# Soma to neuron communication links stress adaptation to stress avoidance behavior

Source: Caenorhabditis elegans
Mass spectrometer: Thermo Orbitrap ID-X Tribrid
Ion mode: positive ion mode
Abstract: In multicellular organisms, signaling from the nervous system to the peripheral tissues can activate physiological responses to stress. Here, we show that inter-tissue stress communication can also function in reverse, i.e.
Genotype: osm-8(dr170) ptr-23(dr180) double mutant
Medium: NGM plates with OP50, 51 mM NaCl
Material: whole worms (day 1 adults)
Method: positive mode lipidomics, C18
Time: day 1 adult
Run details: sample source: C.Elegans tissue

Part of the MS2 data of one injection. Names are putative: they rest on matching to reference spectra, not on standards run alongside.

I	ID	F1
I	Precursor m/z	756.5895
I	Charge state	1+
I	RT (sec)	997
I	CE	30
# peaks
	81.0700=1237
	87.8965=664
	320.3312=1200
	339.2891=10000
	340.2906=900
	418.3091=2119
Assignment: [M+H]+ of PE O-38:3, C43H82NO7P.
Peak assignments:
- 339.2891: C21H39O3+
- 320.3312: C22H42N+
- 81.0700: C6H9+

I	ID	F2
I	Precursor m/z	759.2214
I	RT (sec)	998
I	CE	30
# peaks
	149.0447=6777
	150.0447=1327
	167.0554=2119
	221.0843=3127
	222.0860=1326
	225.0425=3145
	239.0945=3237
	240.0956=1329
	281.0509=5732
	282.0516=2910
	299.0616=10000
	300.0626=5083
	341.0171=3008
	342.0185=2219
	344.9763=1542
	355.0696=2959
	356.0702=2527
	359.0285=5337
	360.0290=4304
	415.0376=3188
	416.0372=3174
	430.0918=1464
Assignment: Unknown.

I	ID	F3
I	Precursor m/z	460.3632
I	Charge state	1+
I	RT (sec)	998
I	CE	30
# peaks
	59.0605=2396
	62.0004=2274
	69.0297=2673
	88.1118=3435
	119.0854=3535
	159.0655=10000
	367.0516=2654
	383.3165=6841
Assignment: Composition C25H50NO6+; not identified further.
Peak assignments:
- 159.0655: C7H11O4+
- 119.0854: C9H11+

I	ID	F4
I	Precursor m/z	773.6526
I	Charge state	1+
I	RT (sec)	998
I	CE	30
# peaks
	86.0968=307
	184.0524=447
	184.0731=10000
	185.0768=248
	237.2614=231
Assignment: sphingomyelin; SM 39:1;O2; C44H89N2O6P; [M+H]+.
Peak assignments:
- 184.0731: C5H15NO4P+

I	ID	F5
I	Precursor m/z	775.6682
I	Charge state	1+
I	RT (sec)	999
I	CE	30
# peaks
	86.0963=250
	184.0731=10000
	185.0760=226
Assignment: Likely formula C44H91N2O6P ([M+H]+, ion C44H92N2O6P+). Class: Sphingolipids.
Peak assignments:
- 184.0731: C5H15NO4P+

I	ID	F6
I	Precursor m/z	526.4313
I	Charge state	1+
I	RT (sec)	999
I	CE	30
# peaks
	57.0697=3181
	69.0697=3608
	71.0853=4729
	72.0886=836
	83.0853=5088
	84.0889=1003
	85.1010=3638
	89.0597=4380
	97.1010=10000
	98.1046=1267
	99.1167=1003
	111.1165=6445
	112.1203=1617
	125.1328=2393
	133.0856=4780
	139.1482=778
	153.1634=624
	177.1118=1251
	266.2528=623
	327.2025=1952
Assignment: Likely formula C27H56O8 ([M+NH4]+, ion C27H60NO8+).
Structure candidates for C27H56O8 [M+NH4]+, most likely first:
- CCCCCCCCCCCCCOCCOCCOCCOCCOCCOCCOCCO (0.18)
- CC(C)CCCCCCCCCCOCCOCCOCCOCCOCCOCCOCCO (0.14)
- other (0.68)
Peak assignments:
- 153.1634: C11H21+
- 139.1482: C10H19+
- 125.1328: C9H17+
- 111.1165: C8H15+
- 99.1167: C7H15+
- 97.1010: C7H13+
- 85.1010: C6H13+
- 83.0853: C6H11+
- 71.0853: C5H11+
- 69.0697: C5H9+
- 57.0697: C4H9+

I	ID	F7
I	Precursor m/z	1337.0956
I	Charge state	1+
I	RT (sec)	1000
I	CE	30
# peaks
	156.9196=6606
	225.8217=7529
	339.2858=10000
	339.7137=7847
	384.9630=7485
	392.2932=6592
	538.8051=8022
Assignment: No confident match or formula.

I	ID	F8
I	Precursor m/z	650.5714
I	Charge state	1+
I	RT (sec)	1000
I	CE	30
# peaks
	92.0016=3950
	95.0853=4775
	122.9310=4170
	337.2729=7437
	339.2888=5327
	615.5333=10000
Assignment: Likely formula C40H72O5 ([M+NH4]+, ion C40H76NO5+). Class: Glycerolipids.
Peak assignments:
- 615.5333: C40H71O4+
- 339.2888: C21H39O3+
- 337.2729: C21H37O3+
- 95.0853: C7H11+

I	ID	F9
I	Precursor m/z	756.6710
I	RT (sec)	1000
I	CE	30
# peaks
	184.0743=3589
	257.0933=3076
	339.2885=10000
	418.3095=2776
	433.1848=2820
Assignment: Not annotated.

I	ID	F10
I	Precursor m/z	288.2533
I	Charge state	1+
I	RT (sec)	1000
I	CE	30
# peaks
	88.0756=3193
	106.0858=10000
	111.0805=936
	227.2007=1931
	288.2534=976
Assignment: Lauryl diethanolamide, CCCCCCCCCCCC(=O)N(CCO)CCO or a close isomer (C16H33NO3, [M+H]+). Class: Fatty Acyls.
Structure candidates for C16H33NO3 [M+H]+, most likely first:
- Lauryl diethanolamide, CCCCCCCCCCCC(=O)N(CCO)CCO (0.16)
- other (0.84)
Peak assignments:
- 288.2534: C16H34NO3+ precursor
- 227.2007: C14H27O2+
- 111.0805: C7H11O+
- 106.0858: C4H12NO2+
- 88.0756: C4H10NO+

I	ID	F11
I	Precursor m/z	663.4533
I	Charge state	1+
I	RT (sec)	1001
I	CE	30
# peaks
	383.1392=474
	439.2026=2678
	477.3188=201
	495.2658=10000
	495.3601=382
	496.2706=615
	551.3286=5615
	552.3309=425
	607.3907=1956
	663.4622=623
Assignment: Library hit: Tris(2,4-di-tert-butylphenyl)phosphate; C42H63O4P; [M+H]+; c1c(C(C)(C)C)ccc(OP(=O)(Oc2ccc(C(C)(C)C)cc2C(C)(C)C)Oc2ccc(C(C)(C)C)cc2C(C)(C)C)c1C(C)(C)C. (Organic acids and derivatives / Organic phosphoric acids and derivatives).
Peak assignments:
- 607.3907: C38H56O4P+
- 551.3286: C34H48O4P+
- 495.2658: C30H40O4P+
- 439.2026: C26H32O4P+
- 383.1392: C22H24O4P+

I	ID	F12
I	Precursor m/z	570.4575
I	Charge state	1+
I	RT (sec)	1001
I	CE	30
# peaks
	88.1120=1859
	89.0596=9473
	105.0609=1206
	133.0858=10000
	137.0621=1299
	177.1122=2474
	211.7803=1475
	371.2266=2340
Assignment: Likely formula C29H60O9 ([M+NH4]+, ion C29H64NO9+). Class: Organooxygen compounds.
Structure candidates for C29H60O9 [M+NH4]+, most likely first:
- CCCCCCCCCCCC(C)OCCOCCOCCOCCOCCOCCOCCOCCO (0.26)
- CCCCCCCCCCCCCOCCOCCOCCOCCOCCOCCOCCOCCO (0.14)
- CCCCCCCCCCC(CC)OCCOCCOCCOCCOCCOCCOCCOCCO (in silico) (0.04)
- CCCCCCC(CCCCCC)OCCOCCOCCOCCOCCOCCOCCOCCO (in silico) (0.03)
- other (0.53)
Peak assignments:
- 371.2266: C16H35O9+
- 177.1122: C8H17O4+
- 133.0858: C6H13O3+
- 89.0596: C4H9O2+

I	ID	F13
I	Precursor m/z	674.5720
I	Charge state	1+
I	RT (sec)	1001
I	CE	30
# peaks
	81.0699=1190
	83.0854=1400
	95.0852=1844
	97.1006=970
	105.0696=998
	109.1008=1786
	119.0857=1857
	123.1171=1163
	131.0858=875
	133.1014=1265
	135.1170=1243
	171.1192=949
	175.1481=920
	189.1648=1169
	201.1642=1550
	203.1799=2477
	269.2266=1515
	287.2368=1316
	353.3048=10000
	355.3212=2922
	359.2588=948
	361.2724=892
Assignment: Composition C42H76NO5+; not identified further. Class: Glycerolipids.
Peak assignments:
- 361.2724: C23H37O3+
- 353.3048: C22H41O3+
- 287.2368: C20H31O+
- 269.2266: C20H29+
- 203.1799: C15H23+
- 201.1642: C15H21+
- 175.1481: C13H19+
- 135.1170: C10H15+
- 133.1014: C10H13+
- 131.0858: C10H11+
- 123.1171: C9H15+
- 119.0857: C9H11+
- 109.1008: C8H13+
- 105.0696: C8H9+
- 97.1006: C7H13+
- 95.0852: C7H11+
- 83.0854: C6H11+
- 81.0699: C6H9+

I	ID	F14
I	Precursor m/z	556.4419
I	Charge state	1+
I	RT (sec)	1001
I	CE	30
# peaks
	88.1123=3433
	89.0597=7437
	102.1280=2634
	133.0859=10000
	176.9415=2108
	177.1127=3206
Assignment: Composition C28H62NO9+; not identified further. Class: Organooxygen compounds.
Peak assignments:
- 177.1127: C8H17O4+
- 133.0859: C6H13O3+
- 89.0597: C4H9O2+

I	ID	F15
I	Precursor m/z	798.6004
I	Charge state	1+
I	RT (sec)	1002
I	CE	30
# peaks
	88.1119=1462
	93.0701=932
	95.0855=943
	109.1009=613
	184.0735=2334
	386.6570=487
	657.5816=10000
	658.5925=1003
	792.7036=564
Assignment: Composition C45H85NO8P+; not identified further. Class: Glycerophospholipids.
Peak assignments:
- 657.5816: C43H77O4+
- 184.0735: C5H15NO4P+
- 109.1009: C8H13+
- 95.0855: C7H11+
- 93.0701: C7H9+
- 88.1119: C5H14N+

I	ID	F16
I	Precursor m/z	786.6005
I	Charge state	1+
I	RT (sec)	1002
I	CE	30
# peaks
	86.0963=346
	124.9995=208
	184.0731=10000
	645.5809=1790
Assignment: Composition C44H85NO8P+; not identified further. Class: Glycerophospholipids.
Peak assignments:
- 645.5809: C42H77O4+
- 184.0731: C5H15NO4P+

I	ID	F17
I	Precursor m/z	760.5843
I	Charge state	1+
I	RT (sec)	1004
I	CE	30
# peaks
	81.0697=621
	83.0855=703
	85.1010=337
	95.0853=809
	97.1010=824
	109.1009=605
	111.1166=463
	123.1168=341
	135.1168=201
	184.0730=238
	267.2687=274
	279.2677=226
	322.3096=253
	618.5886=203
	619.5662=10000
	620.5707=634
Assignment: [M+H]+ of PE 37:1, C42H82NO8P (rule-based lipid annotation).
Peak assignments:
- 619.5662: C40H75O4+
- 111.1166: C8H15+
- 109.1009: C8H13+
- 97.1010: C7H13+
- 95.0853: C7H11+
- 83.0855: C6H11+
- 81.0697: C6H9+

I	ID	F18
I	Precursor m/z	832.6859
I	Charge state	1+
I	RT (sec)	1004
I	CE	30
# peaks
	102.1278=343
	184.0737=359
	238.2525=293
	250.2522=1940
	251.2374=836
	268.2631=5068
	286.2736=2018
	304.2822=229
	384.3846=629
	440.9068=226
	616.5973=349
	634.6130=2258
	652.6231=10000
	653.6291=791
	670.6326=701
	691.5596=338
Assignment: Likely formula C47H93NO10 ([M+H]+, ion C47H94NO10+). Class: Sphingolipids.
Peak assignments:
- 670.6326: C41H84NO5+
- 652.6231: C41H82NO4+
- 634.6130: C41H80NO3+
- 286.2736: C17H36NO2+
- 268.2631: C17H34NO+
- 251.2374: C17H31O+
- 250.2522: C17H32N+

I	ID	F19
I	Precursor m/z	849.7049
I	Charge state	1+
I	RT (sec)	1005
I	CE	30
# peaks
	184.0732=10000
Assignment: Composition C47H98N2O8P+; not identified further.
Peak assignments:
- 184.0732: C5H15NO4P+

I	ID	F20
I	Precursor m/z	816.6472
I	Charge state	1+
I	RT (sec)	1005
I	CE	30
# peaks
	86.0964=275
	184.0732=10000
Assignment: Likely formula C46H90NO8P ([M+H]+, ion C46H91NO8P+). Class: Glycerophospholipids.
Peak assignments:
- 184.0732: C5H15NO4P+

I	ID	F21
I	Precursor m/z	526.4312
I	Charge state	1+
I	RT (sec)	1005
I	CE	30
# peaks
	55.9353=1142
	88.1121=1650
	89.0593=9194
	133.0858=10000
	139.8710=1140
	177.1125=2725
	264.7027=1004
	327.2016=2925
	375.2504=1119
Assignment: Likely formula C27H56O8 ([M+NH4]+, ion C27H60NO8+). Class: Organooxygen compounds.
Structure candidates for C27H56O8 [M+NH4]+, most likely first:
- CCCCCCCCCCCCCOCCOCCOCCOCCOCCOCCOCCO (0.19)
- CCCCCCCCCCCC(C)OCCOCCOCCOCCOCCOCCOCCO (in silico) (0.10)
- other (0.71)
Peak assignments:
- 327.2016: C14H31O8+

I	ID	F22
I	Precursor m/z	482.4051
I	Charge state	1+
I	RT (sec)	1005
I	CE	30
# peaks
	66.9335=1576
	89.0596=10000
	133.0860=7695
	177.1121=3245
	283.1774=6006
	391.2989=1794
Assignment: Likely formula C25H52O7 ([M+NH4]+, ion C25H56NO7+).
Structure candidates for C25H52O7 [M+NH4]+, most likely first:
- CCCCCCCCCCCCCOCCOCCOCCOCCOCCOCCO (0.28)
- CCCCCCCCCCCC(C)OCCOCCOCCOCCOCCOCCO (in silico) (0.06)
- other (0.66)

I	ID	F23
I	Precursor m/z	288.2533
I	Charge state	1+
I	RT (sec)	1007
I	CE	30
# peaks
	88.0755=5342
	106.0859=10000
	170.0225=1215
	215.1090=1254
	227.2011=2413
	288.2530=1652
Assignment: Lauryl diethanolamide, CCCCCCCCCCCC(=O)N(CCO)CCO or a close isomer (C16H33NO3, [M+H]+). Class: Fatty Acyls.
Structure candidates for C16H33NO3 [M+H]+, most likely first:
- Lauryl diethanolamide, CCCCCCCCCCCC(=O)N(CCO)CCO (0.16)
- other (0.84)
Peak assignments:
- 288.2530: C16H34NO3+ precursor
- 227.2011: C14H27O2+
- 106.0859: C4H12NO2+
- 88.0755: C4H10NO+

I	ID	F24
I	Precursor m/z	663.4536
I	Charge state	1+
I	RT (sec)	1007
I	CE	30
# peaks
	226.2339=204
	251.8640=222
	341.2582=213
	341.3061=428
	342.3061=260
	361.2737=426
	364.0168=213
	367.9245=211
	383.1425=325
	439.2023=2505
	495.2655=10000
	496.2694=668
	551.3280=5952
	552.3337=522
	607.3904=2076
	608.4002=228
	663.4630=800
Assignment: Tris(2,4-di-tert-butylphenyl)phosphate, C42H63O4P, [M+H]+, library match (level 2). SMILES CC(C)(C)c1ccc(OP(=O)(Oc2ccc(C(C)(C)C)cc2C(C)(C)C)Oc2ccc(C(C)(C)C)cc2C(C)(C)C)c(C(C)(C)C)c1. Class: Organic acids and derivatives / Organic phosphoric acids and derivatives.
Peak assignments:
- 607.3904: C38H56O4P+
- 551.3280: C34H48O4P+
- 495.2655: C30H40O4P+
- 439.2023: C26H32O4P+

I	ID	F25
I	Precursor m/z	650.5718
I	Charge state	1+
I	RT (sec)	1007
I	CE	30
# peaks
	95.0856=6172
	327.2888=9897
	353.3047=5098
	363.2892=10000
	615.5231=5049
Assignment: Likely formula C40H72O5 ([M+NH4]+, ion C40H76NO5+). Class: Glycerolipids.
Peak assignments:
- 363.2892: C23H39O3+
- 353.3047: C22H41O3+
- 327.2888: C20H39O3+
- 95.0856: C7H11+
